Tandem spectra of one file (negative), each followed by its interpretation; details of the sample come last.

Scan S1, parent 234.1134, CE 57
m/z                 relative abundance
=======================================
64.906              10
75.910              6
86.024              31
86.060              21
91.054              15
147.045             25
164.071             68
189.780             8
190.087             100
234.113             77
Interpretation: Composition C13H16NO3-; not identified further. Class: Carboxylic acids and derivatives. Estimated probability 1.00. Retention 0.6 min.
Fragment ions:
  86.024 C3H4NO2-
  86.060 C4H8NO-
  91.054 C7H7-
  147.045 C9H7O2- (C4H9NO lost)
  164.071 C9H10NO2- (C4H6O lost)
  190.087 C11H12NO2- (C2H4O lost)
  234.113 C13H16NO3- precursor

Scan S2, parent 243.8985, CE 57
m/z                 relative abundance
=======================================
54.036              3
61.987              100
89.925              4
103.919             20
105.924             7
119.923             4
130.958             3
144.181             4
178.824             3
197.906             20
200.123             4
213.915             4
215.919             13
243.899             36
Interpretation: No confident match or formula. Retention 0.7 min.

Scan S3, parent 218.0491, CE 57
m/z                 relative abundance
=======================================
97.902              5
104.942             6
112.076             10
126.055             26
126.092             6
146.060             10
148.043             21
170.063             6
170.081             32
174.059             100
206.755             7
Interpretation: Ion C8H12NO4S-, likely [M-H]- of C8H13NO4S; structure open. Estimated probability 0.98. Retention 0.5 min.
Fragment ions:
  112.076 C6H10NO-
  126.055 C6H8NO2- (C2H4O2S lost)
  126.092 C7H12NO- (CO3S lost)
  148.043 C5H10NO2S- (C3H2O2 lost)
  170.081 C8H12NO3- (OS lost)
  174.059 C7H12NO2S- (CO2 lost)
Possible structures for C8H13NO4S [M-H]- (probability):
  CSCCC(NC(=O)C(C)=O)C(=O)O (in silico) 21%
  other 79%

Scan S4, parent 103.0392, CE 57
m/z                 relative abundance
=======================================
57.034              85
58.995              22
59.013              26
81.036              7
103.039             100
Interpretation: Composition C4H7O3-; not identified further. Estimated probability 0.99. Retention 0.7 min.
Fragment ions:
  57.034 C3H5O- (CH2O2 lost)
  59.013 C2H3O2- (C2H4O lost)
  103.039 C4H7O3- precursor

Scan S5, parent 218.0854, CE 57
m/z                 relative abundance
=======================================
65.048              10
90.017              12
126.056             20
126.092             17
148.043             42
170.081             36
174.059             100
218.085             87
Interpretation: Ion C9H16NO3S-, likely [M-H]- of C9H17NO3S; structure open. Estimated probability 0.97. Retention 0.6 min.
Fragment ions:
  126.056 C6H8NO2- (C3H8OS lost)
  126.092 C7H12NO- (C2H4O2S lost)
  148.043 C5H10NO2S- (C4H6O lost)
  170.081 C8H12NO3- (CH4S lost)
  174.059 C7H12NO2S- (C2H4O lost)
  218.085 C9H16NO3S- precursor
Possible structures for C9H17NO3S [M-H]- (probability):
  Met-C4:0, CCCC(=O)NC(CCSC)C(=O)O 43%
  2-(2-methylpropanoylamino)-4-methylsulfanylbutanoic acid, CSCCC(NC(=O)C(C)C)C(=O)O (in silico) 5%
  CSCCC(NC(C)CC=O)C(=O)O (in silico) 4%
  other 48%

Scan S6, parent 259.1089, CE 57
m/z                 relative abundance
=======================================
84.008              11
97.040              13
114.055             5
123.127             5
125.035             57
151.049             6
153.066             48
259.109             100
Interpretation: [M-H]- of C14H16N2O3: cyclo(tyrosyl-prolyl), O=C1NC(Cc2ccc(O)cc2)C(=O)N2CCCC12, or an isomer much like it. Estimated probability 0.92. Retention 0.7 min.
Fragment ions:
  84.008 C3H2NO2-
  97.040 C4H5N2O-
  114.055 C5H8NO2-
  125.035 C5H5N2O2-
  151.049 C7H7N2O2-
  153.066 C7H9N2O2-
  259.109 C14H15N2O3- precursor
Possible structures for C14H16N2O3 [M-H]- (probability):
  cyclo(tyrosyl-prolyl), O=C1NC(Cc2ccc(O)cc2)C(=O)N2CCCC12 92%
  other 8%

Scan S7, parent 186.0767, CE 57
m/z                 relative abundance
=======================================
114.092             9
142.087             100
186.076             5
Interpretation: Ion C8H12NO4-, likely [M-H]- of C8H13NO4; structure open. Estimated probability 0.97. Retention 0.5 min.
Fragment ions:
  114.092 C6H12NO- (C2O3 lost)
  142.087 C7H12NO2- (CO2 lost)
  186.076 C8H12NO4- precursor

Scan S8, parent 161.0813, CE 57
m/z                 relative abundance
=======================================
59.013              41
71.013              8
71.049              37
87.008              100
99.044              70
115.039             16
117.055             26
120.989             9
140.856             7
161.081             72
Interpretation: Composition C7H13O4-; not identified further. Estimated probability 0.97. Retention 0.7 min.
Fragment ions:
  59.013 C2H3O2-
  71.013 C3H3O2- (C4H10O2 lost)
  71.049 C4H7O- (C3H6O3 lost)
  87.008 C3H3O3- (C4H10O lost)
  99.044 C5H7O2- (C2H6O2 lost)
  115.039 C5H7O3- (C2H6O lost)
  117.055 C5H9O3- (C2H4O lost)
  161.081 C7H13O4- precursor

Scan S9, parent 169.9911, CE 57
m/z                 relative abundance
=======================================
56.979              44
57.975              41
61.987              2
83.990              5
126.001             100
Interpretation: Ion C6H4NO3S-, likely [M-H]- of C6H5NO3S; structure open. Estimated probability 0.99. Retention 0.7 min.
Fragment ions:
  56.979 C2HS-
  57.975 CNS-
  83.990 C3H2NS- (C3H2O3 lost)
  126.001 C5H4NOS- (CO2 lost)
Possible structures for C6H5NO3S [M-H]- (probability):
  2-acetyl-1,3-thiazole-4-carboxylic acid, CC(=O)c1nc(C(=O)O)cs1 23%
  5-acetyl-1,3-thiazole-2-carboxylic acid, CC(=O)c1cnc(C(=O)O)s1 4%
  2-acetyl-1,3-thiazole-5-carboxylic acid, CC(=O)c1ncc(C(=O)O)s1 3%
  other 70%

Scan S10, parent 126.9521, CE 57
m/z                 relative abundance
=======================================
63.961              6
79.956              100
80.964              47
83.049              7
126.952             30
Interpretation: Ion CH3O3S2-, likely [M-H]- of CH4O3S2; structure open. Estimated probability 0.99. Retention 0.5 min.
Fragment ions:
  80.964 HO3S- (CH2S lost)
  126.952 CH3O3S2- precursor
Possible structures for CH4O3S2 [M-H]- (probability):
  sulfanylmethanesulfonic acid, O=S(=O)(O)CS 38%
  sulfosulfanylmethane, CSS(=O)(=O)O 37%
  other 25%

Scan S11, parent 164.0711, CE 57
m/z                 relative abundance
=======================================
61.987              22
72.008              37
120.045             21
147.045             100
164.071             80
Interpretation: Composition C9H10NO2-; not identified further. May be an in-source fragment. Estimated probability 0.98. Retention 0.6 min.
Fragment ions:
  72.008 C2H2NO2- (C7H8 lost)
  120.045 C7H6NO- (C2H4O lost)
  147.045 C9H7O2- (NH3 lost)
  164.071 C9H10NO2- precursor

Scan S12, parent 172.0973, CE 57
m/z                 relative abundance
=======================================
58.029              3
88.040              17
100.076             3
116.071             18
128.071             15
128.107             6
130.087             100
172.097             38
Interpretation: Ion C8H14NO3-, likely [M-H]- of C8H15NO3; structure open. Class: Carboxylic acids and derivatives. Estimated probability 0.99. Retention 0.6 min.
Fragment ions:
  88.040 C3H6NO2- (C5H8O lost)
  116.071 C5H10NO2- (C3H4O lost)
  128.071 C6H10NO2- (C2H4O lost)
  128.107 C7H14NO- (CO2 lost)
  130.087 C6H12NO2- (C2H2O lost)
  172.097 C8H14NO3- precursor
Possible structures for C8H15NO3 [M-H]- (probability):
  N-acetyl-l-leucine, CC(=O)NC(CC(C)C)C(=O)O 44%
  N-Acetyl-allo-isoleucine, CCC(C)C(NC(C)=O)C(=O)O 8%
  other 48%

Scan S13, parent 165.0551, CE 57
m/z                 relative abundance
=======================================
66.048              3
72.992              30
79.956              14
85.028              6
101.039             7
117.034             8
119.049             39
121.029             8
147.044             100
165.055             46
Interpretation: Level 2: 3-phenyllactic acid | C9H10O3 | [M-H]- | O=C(O)C(O)Cc1ccccc1. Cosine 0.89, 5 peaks. Retention 0.6 min.
Fragment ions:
  72.992 C2HO3- (C7H8 lost)
  101.039 C8H5- (CH2O2 + H2O lost)
  117.034 C8H5O- (CH4O2 lost)
  119.049 C8H7O- (CH2O2 lost)
  147.044 C9H7O2- (H2O lost)
  165.055 C9H9O3- precursor

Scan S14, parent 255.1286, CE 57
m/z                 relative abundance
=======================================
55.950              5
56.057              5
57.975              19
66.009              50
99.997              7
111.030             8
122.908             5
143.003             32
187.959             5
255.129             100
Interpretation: Ion C11H19N4OS-, likely [M-H]- of C11H20N4OS; structure open. Estimated probability 0.96. Retention 0.6 min.
Fragment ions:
  57.975 CNS-
  255.129 C11H19N4OS- precursor

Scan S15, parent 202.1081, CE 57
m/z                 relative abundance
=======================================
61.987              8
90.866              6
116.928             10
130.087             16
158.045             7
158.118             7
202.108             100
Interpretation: Composition C9H16NO4-; not identified further. Estimated probability 1.00. Retention 0.7 min.
Fragment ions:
  130.087 C6H12NO2- (C3H4O2 lost)
  158.045 C6H8NO4- (C3H8 lost)
  158.118 C8H16NO2- (CO2 lost)
  202.108 C9H16NO4- precursor

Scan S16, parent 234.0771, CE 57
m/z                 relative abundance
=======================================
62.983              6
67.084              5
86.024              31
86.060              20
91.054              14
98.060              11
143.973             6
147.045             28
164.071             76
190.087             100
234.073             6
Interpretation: Ion C12H12NO4-, likely [M-H]- of C12H13NO4; structure open. Class: Carboxylic acids and derivatives. Estimated probability 0.95. Retention 0.6 min.
Fragment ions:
  86.024 C3H4NO2-
  86.060 C4H8NO-
  91.054 C7H7-
  98.060 C5H8NO-
  147.045 C9H7O2- (C3H5NO2 lost)
  164.071 C9H10NO2- (C3H2O2 lost)
  190.087 C11H12NO2- (CO2 lost)
  234.073 C12H12NO4- precursor
Possible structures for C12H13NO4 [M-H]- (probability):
  2-(2-oxopropanoylamino)-3-phenylpropanoic acid, CC(=O)C(=O)NC(Cc1ccccc1)C(=O)O 29%
  2-[[(2S)-oxirane-2-carbonyl]amino]-3-phenylpropanoic acid, O=C(O)C(Cc1ccccc1)NC(=O)C1CO1 5%
  2-(2-carboxyethylideneamino)-3-phenylpropanoic acid, O=C(O)CC=NC(Cc1ccccc1)C(=O)O 4%
  other 62%

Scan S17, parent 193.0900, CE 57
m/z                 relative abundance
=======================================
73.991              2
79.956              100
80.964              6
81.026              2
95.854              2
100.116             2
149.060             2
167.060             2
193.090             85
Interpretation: Ion C8H17O3S-, likely [M-H]- of C8H18O3S; structure open. Estimated probability 0.90. Retention 0.6 min.
Fragment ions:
  80.964 HO3S-
  193.090 C8H17O3S- precursor
Possible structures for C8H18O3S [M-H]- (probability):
  octane-1-sulfonic acid, CCCCCCCCS(=O)(=O)O 30%
  other 70%

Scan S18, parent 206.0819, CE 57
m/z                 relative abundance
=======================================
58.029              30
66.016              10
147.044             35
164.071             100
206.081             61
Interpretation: Composition C11H12NO3-; not identified further. Class: Carboxylic acids and derivatives. Estimated probability 1.00. Retention 0.6 min.
Fragment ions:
  58.029 C2H4NO-
  147.044 C9H7O2- (C2H5NO lost)
  164.071 C9H10NO2- (C2H2O lost)
  206.081 C11H12NO3- precursor

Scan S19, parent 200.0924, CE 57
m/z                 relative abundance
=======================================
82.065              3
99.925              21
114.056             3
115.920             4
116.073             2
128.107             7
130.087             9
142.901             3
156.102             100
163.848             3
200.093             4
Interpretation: Ion C9H14NO4-, likely [M-H]- of C9H15NO4; structure open. Estimated probability 0.96. Retention 0.6 min.
Fragment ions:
  128.107 C7H14NO- (C2O3 lost)
  130.087 C6H12NO2- (C3H2O2 lost)
  156.102 C8H14NO2- (CO2 lost)
  200.093 C9H14NO4- precursor
Possible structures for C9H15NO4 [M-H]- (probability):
  4-methyl-2-(2-oxopropanoylamino)pentanoic acid, CC(=O)C(=O)NC(CC(C)C)C(=O)O 10%
  other 90%

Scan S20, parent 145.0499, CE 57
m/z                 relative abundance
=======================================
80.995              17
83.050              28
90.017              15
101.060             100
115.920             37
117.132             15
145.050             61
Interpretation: Composition C6H9O4-; not identified further. Class: Fatty Acyls. Estimated probability 1.00. Retention 0.7 min.
Fragment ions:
  83.050 C5H7O- (CH2O3 lost)
  101.060 C5H9O2- (CO2 lost)
  145.050 C6H9O4- precursor

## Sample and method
Instrument: Thermo Q Exactive HF hybrid Orbitrap
Material: bacterial growth medium
Dose: 20 µM
Medium: Brain Heart Infusion
Run type: medium control
Run details: factor: Anastrozole; chromatography: HILIC; ACQUITY UPLC BEH Amide (150 x 2.1mm,1.7um)
Project: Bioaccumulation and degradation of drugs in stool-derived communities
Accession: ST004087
